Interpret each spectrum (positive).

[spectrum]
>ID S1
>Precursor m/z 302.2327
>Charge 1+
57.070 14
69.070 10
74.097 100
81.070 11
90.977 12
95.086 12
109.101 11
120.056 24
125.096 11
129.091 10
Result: The ion is C16H32NO4+. (p = 0.94). Retention 344 s.
Annotated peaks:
  m/z 57.070 C4H9+
  m/z 69.070 C5H9+
  m/z 81.070 C6H9+
  m/z 95.086 C7H11+
  m/z 109.101 C8H13+
  m/z 125.096 C8H13O+
  m/z 129.091 C7H13O2+

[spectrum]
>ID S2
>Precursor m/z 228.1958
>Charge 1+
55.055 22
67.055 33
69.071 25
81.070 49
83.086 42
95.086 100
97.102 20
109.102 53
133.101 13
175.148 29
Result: The ion is C13H26NO2+. Class: Fatty Acyls. (p = 1.00). Retention 374 s.
Annotated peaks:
  m/z 55.055 C4H7+
  m/z 67.055 C5H7+
  m/z 69.071 C5H9+
  m/z 81.070 C6H9+
  m/z 83.086 C6H11+
  m/z 95.086 C7H11+
  m/z 97.102 C7H13+
  m/z 109.102 C8H13+
  m/z 133.101 C10H13+ (loss of C3H13NO2)
  m/z 175.148 C13H19+ (loss of 2 H2O + NH3)

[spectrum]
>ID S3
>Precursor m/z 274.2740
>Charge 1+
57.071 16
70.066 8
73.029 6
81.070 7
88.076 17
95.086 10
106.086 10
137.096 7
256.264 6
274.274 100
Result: The ion is C16H36NO2+. (p = 1.00). Retention 487 s.
Annotated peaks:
  m/z 57.071 C4H9+
  m/z 73.029 C3H5O2+
  m/z 81.070 C6H9+
  m/z 95.086 C7H11+
  m/z 256.264 C16H34NO+ (loss of H2O)
  m/z 274.274 C16H36NO2+ precursor

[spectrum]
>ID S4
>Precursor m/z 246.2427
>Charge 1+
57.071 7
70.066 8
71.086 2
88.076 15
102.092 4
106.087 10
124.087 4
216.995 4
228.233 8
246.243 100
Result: The ion is C14H32NO2+. (p = 1.00). Retention 322 s.
Annotated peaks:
  m/z 57.071 C4H9+
  m/z 71.086 C5H11+
  m/z 228.233 C14H30NO+ (loss of H2O)
  m/z 246.243 C14H32NO2+ precursor

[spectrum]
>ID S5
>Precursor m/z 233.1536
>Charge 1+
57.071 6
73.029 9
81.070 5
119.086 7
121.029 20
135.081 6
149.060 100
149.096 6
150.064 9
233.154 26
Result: The ion is C15H21O2+. (p = 1.00). Retention 374 s.
Annotated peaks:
  m/z 57.071 C4H9+
  m/z 73.029 C3H5O2+
  m/z 81.070 C6H9+
  m/z 119.086 C9H11+
  m/z 121.029 C7H5O2+
  m/z 135.081 C9H11O+ (loss of C6H10O)
  m/z 149.060 C9H9O2+ (loss of C6H12)
  m/z 149.096 C10H13O+ (loss of C5H8O)
  m/z 233.154 C15H21O2+ precursor

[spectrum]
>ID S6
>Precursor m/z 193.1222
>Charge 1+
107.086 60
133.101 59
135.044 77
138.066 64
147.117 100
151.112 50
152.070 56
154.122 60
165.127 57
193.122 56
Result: The ion is C12H17O2+. (p = 1.00). Retention 325 s.
Annotated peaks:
  m/z 107.086 C8H11+ (loss of C4H6O2)
  m/z 133.101 C10H13+ (loss of C2H4O2)
  m/z 135.044 C8H7O2+ (loss of C4H10)
  m/z 147.117 C11H15+ (loss of CH2O2)
  m/z 151.112 C10H15O+ (loss of C2H2O)
  m/z 165.127 C11H17O+ (loss of CO)
  m/z 193.122 C12H17O2+ precursor

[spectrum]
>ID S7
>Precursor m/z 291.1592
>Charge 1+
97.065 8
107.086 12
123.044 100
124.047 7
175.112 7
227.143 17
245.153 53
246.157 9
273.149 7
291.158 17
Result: C17H23O4+; most likely C17H22O4 as [M+H]+. No structure assigned. (p = 0.96). Retention 325 s.
Annotated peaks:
  m/z 97.065 C6H9O+
  m/z 107.086 C8H11+
  m/z 123.044 C7H7O2+
  m/z 175.112 C12H15O+
  m/z 227.143 C16H19O+ (loss of CH2O2 + H2O)
  m/z 245.153 C16H21O2+ (loss of CH2O2)
  m/z 273.149 C17H21O3+ (loss of H2O)
  m/z 291.158 C17H23O4+ precursor
Possible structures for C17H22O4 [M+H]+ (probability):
  CC1(C(=O)O)CCCC2(C)C3CCC(=O)C=C3C(=O)CC12 (0.11)
  not listed (0.89)

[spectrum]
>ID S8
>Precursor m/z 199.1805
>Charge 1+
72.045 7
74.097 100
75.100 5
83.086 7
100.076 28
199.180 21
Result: C11H23N2O+; most likely C11H22N2O as [M+H]+. No structure assigned. Class: Organic carbonic acids and derivatives. (p = 0.95). Retention 302 s.
Annotated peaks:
  m/z 72.045 C3H6NO+
  m/z 74.097 C4H12N+
  m/z 83.086 C6H11+
  m/z 100.076 C5H10NO+ (loss of C6H13N)
  m/z 199.180 C11H23N2O+ precursor
Possible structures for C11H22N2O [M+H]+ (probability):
  3-cyclohexyl-1,1-diethylurea, CCN(CC)C(=O)NC1CCCCC1 (0.20)
  not listed (0.80)

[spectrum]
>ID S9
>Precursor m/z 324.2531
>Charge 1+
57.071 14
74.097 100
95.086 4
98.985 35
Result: The ion is C19H34NO3+. (p = 1.00). Retention 431 s.
Annotated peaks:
  m/z 57.071 C4H9+
  m/z 95.086 C7H11+

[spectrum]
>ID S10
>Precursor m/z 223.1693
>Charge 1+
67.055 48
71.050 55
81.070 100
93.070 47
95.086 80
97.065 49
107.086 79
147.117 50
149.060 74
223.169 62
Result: C14H23O2+; most likely C14H22O2 as [M+H]+. No structure assigned. (p = 0.92). Retention 334 s.
Annotated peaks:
  m/z 67.055 C5H7+
  m/z 71.050 C4H7O+
  m/z 81.070 C6H9+
  m/z 93.070 C7H9+
  m/z 95.086 C7H11+
  m/z 97.065 C6H9O+
  m/z 107.086 C8H11+
  m/z 147.117 C11H15+ (loss of C3H8O2)
  m/z 223.169 C14H23O2+ precursor

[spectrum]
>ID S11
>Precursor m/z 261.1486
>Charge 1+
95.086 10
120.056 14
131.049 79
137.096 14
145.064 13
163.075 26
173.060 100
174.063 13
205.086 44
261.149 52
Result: The ion is C16H21O3+. (p = 1.00). Retention 279 s.
Annotated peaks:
  m/z 95.086 C7H11+
  m/z 131.049 C9H7O+
  m/z 137.096 C9H13O+
  m/z 145.064 C10H9O+
  m/z 163.075 C10H11O2+ (loss of C6H10O)
  m/z 173.060 C11H9O2+ (loss of C5H12O)
  m/z 205.086 C12H13O3+ (loss of C4H8)
  m/z 261.149 C16H21O3+ precursor

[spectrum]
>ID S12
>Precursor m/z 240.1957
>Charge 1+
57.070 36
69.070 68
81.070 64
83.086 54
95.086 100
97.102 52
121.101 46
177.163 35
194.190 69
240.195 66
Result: The ion is C14H26NO2+. (p = 1.00). Retention 370 s.
Annotated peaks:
  m/z 57.070 C4H9+
  m/z 69.070 C5H9+
  m/z 81.070 C6H9+
  m/z 83.086 C6H11+
  m/z 95.086 C7H11+
  m/z 97.102 C7H13+
  m/z 121.101 C9H13+
  m/z 177.163 C13H21+ (loss of CH5NO2)
  m/z 240.195 C14H26NO2+ precursor

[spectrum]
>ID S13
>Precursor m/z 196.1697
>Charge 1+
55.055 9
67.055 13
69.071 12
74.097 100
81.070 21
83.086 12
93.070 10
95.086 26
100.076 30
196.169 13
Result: The ion is C12H22NO+. (p = 0.97). Retention 305 s.
Annotated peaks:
  m/z 55.055 C4H7+
  m/z 67.055 C5H7+
  m/z 69.071 C5H9+
  m/z 74.097 C4H12N+
  m/z 81.070 C6H9+
  m/z 83.086 C6H11+
  m/z 93.070 C7H9+
  m/z 95.086 C7H11+
  m/z 100.076 C5H10NO+ (loss of C7H12)
  m/z 196.169 C12H22NO+ precursor

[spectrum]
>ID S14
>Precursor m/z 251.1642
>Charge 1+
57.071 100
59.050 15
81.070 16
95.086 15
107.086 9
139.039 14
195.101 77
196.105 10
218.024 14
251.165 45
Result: C15H23O3+; most likely C15H22O3 as [M+H]+. No structure assigned. (p = 0.95). Retention 480 s.
Annotated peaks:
  m/z 57.071 C4H9+
  m/z 59.050 C3H7O+
  m/z 81.070 C6H9+
  m/z 95.086 C7H11+
  m/z 107.086 C8H11+
  m/z 139.039 C7H7O3+
  m/z 195.101 C11H15O3+ (loss of C4H8)
  m/z 251.165 C15H23O3+ precursor
Possible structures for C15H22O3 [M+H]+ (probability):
  3,5-Di-Tert-Butyl-4-Hydroxybenzoic Acid, CC(C)(C)c1cc(C(=O)O)cc(C(C)(C)C)c1O (0.15)
  not listed (0.85)

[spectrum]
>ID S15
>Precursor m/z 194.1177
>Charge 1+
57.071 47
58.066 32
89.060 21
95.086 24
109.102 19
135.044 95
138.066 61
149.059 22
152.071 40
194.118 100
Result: The ion is C11H16NO2+. (p = 0.95). Retention 382 s.
Annotated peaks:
  m/z 57.071 C4H9+
  m/z 58.066 C3H8N+
  m/z 95.086 C7H11+ (loss of C4H5NO2)
  m/z 109.102 C8H13+ (loss of C3H3NO2)
  m/z 135.044 C8H7O2+ (loss of C3H9N)
  m/z 149.059 C9H9O2+ (loss of C2H7N)
  m/z 152.071 C8H10NO2+ (loss of C3H6)
  m/z 194.118 C11H16NO2+ precursor

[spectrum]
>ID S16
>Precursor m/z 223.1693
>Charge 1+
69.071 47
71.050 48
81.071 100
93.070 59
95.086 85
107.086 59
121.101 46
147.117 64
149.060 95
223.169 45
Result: The ion is C14H23O2+. (p = 1.00). Retention 303 s.
Annotated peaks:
  m/z 69.071 C5H9+
  m/z 71.050 C4H7O+
  m/z 81.071 C6H9+
  m/z 93.070 C7H9+
  m/z 95.086 C7H11+
  m/z 107.086 C8H11+
  m/z 121.101 C9H13+
  m/z 147.117 C11H15+ (loss of C3H8O2)
  m/z 223.169 C14H23O2+ precursor

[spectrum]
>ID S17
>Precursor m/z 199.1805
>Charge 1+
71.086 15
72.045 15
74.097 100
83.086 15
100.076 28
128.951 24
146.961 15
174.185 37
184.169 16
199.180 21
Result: C11H23N2O+; most likely C11H22N2O as [M+H]+. No structure assigned. Class: Organic carbonic acids and derivatives. (p = 0.92). Retention 351 s.
Annotated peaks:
  m/z 71.086 C5H11+
  m/z 72.045 C3H6NO+
  m/z 74.097 C4H12N+
  m/z 83.086 C6H11+
  m/z 100.076 C5H10NO+ (loss of C6H13N)
  m/z 199.180 C11H23N2O+ precursor
Possible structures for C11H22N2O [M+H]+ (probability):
  3-cyclohexyl-1,1-diethylurea, CCN(CC)C(=O)NC1CCCCC1 (0.45)
  not listed (0.55)

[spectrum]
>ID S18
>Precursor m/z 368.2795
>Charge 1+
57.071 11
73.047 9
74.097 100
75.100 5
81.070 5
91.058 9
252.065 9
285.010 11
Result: The ion is C21H38NO4+. (p = 0.99). Retention 408 s.
Annotated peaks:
  m/z 57.071 C4H9+
  m/z 74.097 C4H12N+
  m/z 81.070 C6H9+

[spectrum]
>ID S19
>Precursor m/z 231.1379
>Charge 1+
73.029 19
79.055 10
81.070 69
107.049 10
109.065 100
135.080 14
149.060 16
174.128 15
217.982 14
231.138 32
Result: The ion is C15H19O2+. (p = 1.00). Retention 429 s.
Annotated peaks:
  m/z 73.029 C3H5O2+
  m/z 79.055 C6H7+
  m/z 81.070 C6H9+
  m/z 107.049 C7H7O+
  m/z 109.065 C7H9O+
  m/z 135.080 C9H11O+ (loss of C6H8O)
  m/z 149.060 C9H9O2+ (loss of C6H10)
  m/z 231.138 C15H19O2+ precursor

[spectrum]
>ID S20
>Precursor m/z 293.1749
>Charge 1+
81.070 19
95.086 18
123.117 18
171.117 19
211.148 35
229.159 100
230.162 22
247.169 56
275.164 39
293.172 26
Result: C17H25O4+; most likely C17H24O4 as [M+H]+. No structure assigned. (p = 0.95). Retention 288 s.
Annotated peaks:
  m/z 81.070 C6H9+
  m/z 95.086 C7H11+
  m/z 123.117 C9H15+
  m/z 171.117 C13H15+
  m/z 211.148 C16H19+ (loss of CH6O4)
  m/z 229.159 C16H21O+ (loss of CH2O2 + H2O)
  m/z 247.169 C16H23O2+ (loss of CH2O2)
Possible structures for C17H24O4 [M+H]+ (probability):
  Aquilarabietic acid K, CC1(C(=O)O)CCCC2(C)C3CCC(=O)CC3C(=O)CC12 (0.40)
  CC1(C(=O)O)CCCC2(C)C1CCC13OC1C(=O)CCC23 (0.06)
  CC1(C(=O)O)CCCC2(C)C1CCC1=CC(=O)CCC12O (0.05)
  not listed (0.49)

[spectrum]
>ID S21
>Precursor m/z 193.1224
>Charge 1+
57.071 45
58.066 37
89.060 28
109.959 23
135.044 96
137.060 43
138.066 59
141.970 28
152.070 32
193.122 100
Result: The ion is C12H17O2+. (p = 0.98). Retention 393 s.
Annotated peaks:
  m/z 57.071 C4H9+
  m/z 135.044 C8H7O2+ (loss of C4H10)
  m/z 137.060 C8H9O2+ (loss of C4H8)
  m/z 193.122 C12H17O2+ precursor
Possible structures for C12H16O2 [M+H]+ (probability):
  Benzyl isovalerate, CC(C)CC(=O)OCc1ccccc1 (0.31)
  not listed (0.69)

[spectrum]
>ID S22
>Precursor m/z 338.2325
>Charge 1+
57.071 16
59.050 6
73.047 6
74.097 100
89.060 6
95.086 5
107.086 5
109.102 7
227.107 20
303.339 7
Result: The ion is C19H32NO4+. (p = 0.99). Retention 460 s.
Annotated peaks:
  m/z 57.071 C4H9+
  m/z 59.050 C3H7O+
  m/z 74.097 C4H12N+
  m/z 95.086 C7H11+
  m/z 107.086 C8H11+
  m/z 109.102 C8H13+

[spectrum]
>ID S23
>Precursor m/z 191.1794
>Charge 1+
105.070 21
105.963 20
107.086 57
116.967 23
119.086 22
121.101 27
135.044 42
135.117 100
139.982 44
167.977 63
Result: The ion is C14H23+. (p = 0.98). Retention 453 s.
Annotated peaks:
  m/z 105.070 C8H9+ (loss of C6H14)
  m/z 107.086 C8H11+ (loss of C6H12)
  m/z 119.086 C9H11+ (loss of C5H12)
  m/z 121.101 C9H13+ (loss of C5H10)
  m/z 135.117 C10H15+ (loss of C4H8)

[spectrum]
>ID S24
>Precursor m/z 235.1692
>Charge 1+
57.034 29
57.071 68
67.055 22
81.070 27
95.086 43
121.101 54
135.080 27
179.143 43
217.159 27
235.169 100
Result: The ion is C15H23O2+. (p = 1.00). Retention 432 s.
Annotated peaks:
  m/z 57.034 C3H5O+
  m/z 57.071 C4H9+
  m/z 67.055 C5H7+
  m/z 81.070 C6H9+
  m/z 95.086 C7H11+
  m/z 121.101 C9H13+
  m/z 135.080 C9H11O+
  m/z 179.143 C12H19O+ (loss of C3H4O)
  m/z 217.159 C15H21O+ (loss of H2O)
  m/z 235.169 C15H23O2+ precursor

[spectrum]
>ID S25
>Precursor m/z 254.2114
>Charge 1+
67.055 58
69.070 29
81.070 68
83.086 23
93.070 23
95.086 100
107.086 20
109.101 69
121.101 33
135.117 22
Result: The ion is C15H28NO2+. (p = 1.00). Retention 435 s.
Annotated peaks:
  m/z 67.055 C5H7+
  m/z 69.070 C5H9+
  m/z 81.070 C6H9+
  m/z 83.086 C6H11+
  m/z 93.070 C7H9+
  m/z 95.086 C7H11+
  m/z 107.086 C8H11+
  m/z 109.101 C8H13+
  m/z 121.101 C9H13+
  m/z 135.117 C10H15+

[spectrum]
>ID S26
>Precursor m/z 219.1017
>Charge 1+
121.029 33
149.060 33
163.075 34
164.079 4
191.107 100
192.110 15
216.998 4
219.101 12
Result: The ion is C13H15O3+. (p = 1.00). Retention 316 s.
Annotated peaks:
  m/z 121.029 C7H5O2+ (loss of C6H10O)
  m/z 149.060 C9H9O2+ (loss of C4H6O)
  m/z 163.075 C10H11O2+ (loss of C3H4O)
  m/z 191.107 C12H15O2+ (loss of CO)
  m/z 219.101 C13H15O3+ precursor

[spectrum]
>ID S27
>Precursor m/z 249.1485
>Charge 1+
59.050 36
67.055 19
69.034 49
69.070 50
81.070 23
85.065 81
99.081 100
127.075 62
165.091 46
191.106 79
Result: C15H21O3+; most likely C15H20O3 as [M+H]+. No structure assigned. (p = 0.95). Retention 418 s.
Annotated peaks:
  m/z 59.050 C3H7O+
  m/z 67.055 C5H7+
  m/z 69.034 C4H5O+
  m/z 69.070 C5H9+
  m/z 81.070 C6H9+
  m/z 85.065 C5H9O+
  m/z 99.081 C6H11O+
  m/z 127.075 C7H11O2+
  m/z 165.091 C10H13O2+ (loss of C5H8O)
  m/z 191.106 C12H15O2+ (loss of C3H6O)
Possible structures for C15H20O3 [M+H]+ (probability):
  Heliannuol B, Cc1cc2c(cc1O)C(C)C=CC(C(C)(C)O)O2 (0.06)
  Atractylenolide III, C=C1CCCC2(C)CC3(O)OC(=O)C(C)=C3CC12 (0.04)
  not listed (0.90)

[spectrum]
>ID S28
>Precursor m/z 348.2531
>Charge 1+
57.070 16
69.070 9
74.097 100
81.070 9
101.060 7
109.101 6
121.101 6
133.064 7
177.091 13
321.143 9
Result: The ion is C21H34NO3+. (p = 1.00). Retention 451 s.
Annotated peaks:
  m/z 57.070 C4H9+
  m/z 69.070 C5H9+
  m/z 74.097 C4H12N+
  m/z 81.070 C6H9+
  m/z 101.060 C5H9O2+
  m/z 109.101 C8H13+
  m/z 121.101 C9H13+
  m/z 133.064 C9H9O+
  m/z 177.091 C11H13O2+

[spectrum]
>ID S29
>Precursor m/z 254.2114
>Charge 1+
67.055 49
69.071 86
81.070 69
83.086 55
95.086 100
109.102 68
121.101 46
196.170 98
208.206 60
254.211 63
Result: The ion is C15H28NO2+. (p = 0.99). Retention 411 s.
Annotated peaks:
  m/z 67.055 C5H7+
  m/z 69.071 C5H9+
  m/z 81.070 C6H9+
  m/z 83.086 C6H11+
  m/z 95.086 C7H11+
  m/z 109.102 C8H13+
  m/z 121.101 C9H13+
  m/z 196.170 C12H22NO+ (loss of C3H6O)
  m/z 208.206 C14H26N+ (loss of CH2O2)
  m/z 254.211 C15H28NO2+ precursor

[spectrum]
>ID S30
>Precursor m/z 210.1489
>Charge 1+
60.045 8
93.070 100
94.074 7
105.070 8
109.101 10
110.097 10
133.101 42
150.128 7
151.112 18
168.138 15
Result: The ion is C12H20NO2+. (p = 0.96). Retention 321 s.
Annotated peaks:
  m/z 60.045 C2H6NO+
  m/z 93.070 C7H9+
  m/z 105.070 C8H9+
  m/z 109.101 C8H13+
  m/z 110.097 C7H12N+
  m/z 133.101 C10H13+ (loss of C2H7NO2)
  m/z 150.128 C10H16N+ (loss of C2H4O2)
  m/z 151.112 C10H15O+ (loss of C2H5NO)
  m/z 168.138 C10H18NO+ (loss of C2H2O)

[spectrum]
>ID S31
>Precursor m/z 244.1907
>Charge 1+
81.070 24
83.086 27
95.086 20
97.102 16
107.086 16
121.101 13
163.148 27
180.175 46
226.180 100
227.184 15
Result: C13H26NO3+; most likely C13H25NO3 as [M+H]+. No structure assigned. Class: Fatty Acyls. (p = 0.97). Retention 329 s.
Annotated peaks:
  m/z 81.070 C6H9+
  m/z 83.086 C6H11+
  m/z 95.086 C7H11+
  m/z 97.102 C7H13+
  m/z 107.086 C8H11+
  m/z 121.101 C9H13+
  m/z 163.148 C12H19+ (loss of CH7NO3)
  m/z 180.175 C12H22N+ (loss of CH2O2 + H2O)
  m/z 226.180 C13H24NO2+ (loss of H2O)
Possible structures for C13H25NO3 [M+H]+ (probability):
  13-amino-13-oxotridecanoic acid, NC(=O)CCCCCCCCCCCC(=O)O (in silico) (0.21)
  not listed (0.79)

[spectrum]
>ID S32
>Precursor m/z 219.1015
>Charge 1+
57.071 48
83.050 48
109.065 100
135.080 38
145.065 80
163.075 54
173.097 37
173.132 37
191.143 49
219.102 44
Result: The ion is C13H15O3+. (p = 0.99). Retention 375 s.
Annotated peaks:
  m/z 57.071 C4H9+
  m/z 83.050 C5H7O+
  m/z 109.065 C7H9O+
  m/z 135.080 C9H11O+ (loss of C4H4O2)
  m/z 145.065 C10H9O+ (loss of C3H6O2)
  m/z 163.075 C10H11O2+ (loss of C3H4O)
  m/z 173.097 C12H13O+ (loss of CH2O2)
  m/z 219.102 C13H15O3+ precursor

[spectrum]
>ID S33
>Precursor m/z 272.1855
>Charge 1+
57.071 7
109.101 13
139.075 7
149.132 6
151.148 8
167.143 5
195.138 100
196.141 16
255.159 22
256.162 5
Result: C14H26NO4+; most likely C14H22O4 as [M+NH4]+. No structure assigned. (p = 0.97). Retention 373 s.
Annotated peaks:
  m/z 57.071 C4H9+
  m/z 109.101 C8H13+
  m/z 139.075 C8H11O2+
  m/z 149.132 C11H17+
  m/z 151.148 C11H19+
  m/z 167.143 C11H19O+
  m/z 195.138 C12H19O2+ (loss of C2H7NO2)
Possible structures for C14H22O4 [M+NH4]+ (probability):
  CCC1(C(C)C)OC(=O)C(=C(C)OC(C)=O)C1C (0.17)
  CC(C)(C)CC(C)(C)C1=CC(=O)OC1CC(=O)O (0.06)
  CCC1(CC)OC(=O)C(=C(C)OC(C)=O)C1(C)C (0.05)
  not listed (0.72)

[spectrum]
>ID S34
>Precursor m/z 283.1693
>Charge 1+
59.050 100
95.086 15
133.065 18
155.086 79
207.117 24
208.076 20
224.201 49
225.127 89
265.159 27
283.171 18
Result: The ion is C19H23O2+. (p = 1.00). Retention 385 s.
Annotated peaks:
  m/z 59.050 C3H7O+
  m/z 95.086 C7H11+
  m/z 133.065 C9H9O+
  m/z 155.086 C12H11+
  m/z 207.117 C16H15+ (loss of C3H8O2)
  m/z 225.127 C16H17O+ (loss of C3H6O)
  m/z 283.171 C19H23O2+ precursor

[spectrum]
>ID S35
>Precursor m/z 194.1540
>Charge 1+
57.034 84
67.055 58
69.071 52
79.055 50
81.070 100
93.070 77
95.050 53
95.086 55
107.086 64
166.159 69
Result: The ion is C12H20NO+. This ion alone may not settle the call. (p = 0.98). Retention 285 s.
Annotated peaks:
  m/z 57.034 C3H5O+
  m/z 67.055 C5H7+
  m/z 69.071 C5H9+
  m/z 79.055 C6H7+
  m/z 81.070 C6H9+
  m/z 93.070 C7H9+
  m/z 95.050 C6H7O+ (loss of C6H13N)
  m/z 95.086 C7H11+ (loss of C5H9NO)
  m/z 107.086 C8H11+ (loss of C4H9NO)
  m/z 166.159 C11H20N+ (loss of CO)

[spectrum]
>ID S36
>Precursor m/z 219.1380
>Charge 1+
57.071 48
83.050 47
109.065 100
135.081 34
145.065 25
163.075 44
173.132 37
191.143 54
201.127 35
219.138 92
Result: The ion is C14H19O2+. (p = 1.00). Retention 376 s.
Annotated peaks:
  m/z 57.071 C4H9+
  m/z 83.050 C5H7O+
  m/z 109.065 C7H9O+
  m/z 135.081 C9H11O+ (loss of C5H8O)
  m/z 145.065 C10H9O+ (loss of C4H10O)
  m/z 163.075 C10H11O2+ (loss of C4H8)
  m/z 173.132 C13H17+ (loss of CH2O2)
  m/z 191.143 C13H19O+ (loss of CO)
  m/z 201.127 C14H17O+ (loss of H2O)
  m/z 219.138 C14H19O2+ precursor

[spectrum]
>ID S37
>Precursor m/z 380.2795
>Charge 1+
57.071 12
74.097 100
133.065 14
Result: The ion is C22H38NO4+. (p = 0.99). Retention 482 s.
Annotated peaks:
  m/z 57.071 C4H9+
  m/z 74.097 C4H12N+
  m/z 133.065 C9H9O+

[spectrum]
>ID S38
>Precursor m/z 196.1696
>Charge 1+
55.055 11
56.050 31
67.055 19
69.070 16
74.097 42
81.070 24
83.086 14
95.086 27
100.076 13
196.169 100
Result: The ion is C12H22NO+. (p = 0.97). Retention 346 s.
Annotated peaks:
  m/z 55.055 C4H7+
  m/z 56.050 C3H6N+
  m/z 67.055 C5H7+
  m/z 69.070 C5H9+
  m/z 74.097 C4H12N+
  m/z 81.070 C6H9+
  m/z 83.086 C6H11+
  m/z 95.086 C7H11+
  m/z 100.076 C5H10NO+ (loss of C7H12)
  m/z 196.169 C12H22NO+ precursor

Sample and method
Source given for the study: environmental samples
MS platform: Q Exactive HF
Preparation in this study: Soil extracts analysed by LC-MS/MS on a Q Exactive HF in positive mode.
Method: positive mode LC-MS/MS, Q Exactive HF
Setting: forest
Material: forest soil
Study: Tuebingen Forest Soil Meta-Metabolome
Keywords: Soil, Meta-Metabolome
